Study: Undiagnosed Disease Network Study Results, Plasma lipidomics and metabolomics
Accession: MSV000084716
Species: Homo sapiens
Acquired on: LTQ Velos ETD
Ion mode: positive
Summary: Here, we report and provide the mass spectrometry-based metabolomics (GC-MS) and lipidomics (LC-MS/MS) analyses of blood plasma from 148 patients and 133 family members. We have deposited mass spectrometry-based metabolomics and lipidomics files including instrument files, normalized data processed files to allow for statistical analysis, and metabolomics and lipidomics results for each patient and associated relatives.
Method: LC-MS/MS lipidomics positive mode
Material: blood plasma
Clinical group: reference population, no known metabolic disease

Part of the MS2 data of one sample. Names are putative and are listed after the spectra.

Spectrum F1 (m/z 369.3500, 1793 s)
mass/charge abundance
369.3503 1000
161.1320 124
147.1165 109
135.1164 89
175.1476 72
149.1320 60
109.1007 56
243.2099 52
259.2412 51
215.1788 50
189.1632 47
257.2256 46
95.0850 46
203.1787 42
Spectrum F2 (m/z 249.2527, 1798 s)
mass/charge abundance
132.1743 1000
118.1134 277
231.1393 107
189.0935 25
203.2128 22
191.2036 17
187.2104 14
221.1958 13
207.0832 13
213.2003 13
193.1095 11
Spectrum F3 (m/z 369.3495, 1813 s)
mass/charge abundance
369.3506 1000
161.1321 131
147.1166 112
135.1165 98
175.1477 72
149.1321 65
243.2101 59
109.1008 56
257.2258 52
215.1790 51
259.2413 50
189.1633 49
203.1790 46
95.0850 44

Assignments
F1 (369.3500): The ion is C27H45+. Likely class: Steroids and steroid derivatives. (p = 1.00).
Annotated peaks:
- m/z 369.3503 C27H45+ precursor
- m/z 259.2412 C19H31+
- m/z 257.2256 C19H29+
- m/z 243.2099 C18H27+
- m/z 215.1788 C16H23+
- m/z 203.1787 C15H23+
- m/z 189.1632 C14H21+
- m/z 175.1476 C13H19+
- m/z 161.1320 C12H17+
- m/z 149.1320 C11H17+
- m/z 147.1165 C11H15+
- m/z 135.1164 C10H15+
- m/z 109.1007 C8H13+
- m/z 95.0850 C7H11+
F2 (249.2527): Unknown.
F3 (369.3495): The ion is C27H45+.
Annotated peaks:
- m/z 369.3506 C27H45+ precursor
- m/z 259.2413 C19H31+
- m/z 257.2258 C19H29+
- m/z 243.2101 C18H27+
- m/z 215.1790 C16H23+
- m/z 203.1790 C15H23+
- m/z 189.1633 C14H21+
- m/z 175.1477 C13H19+
- m/z 161.1321 C12H17+
- m/z 149.1321 C11H17+
- m/z 147.1166 C11H15+
- m/z 135.1165 C10H15+
- m/z 109.1008 C8H13+
- m/z 95.0850 C7H11+
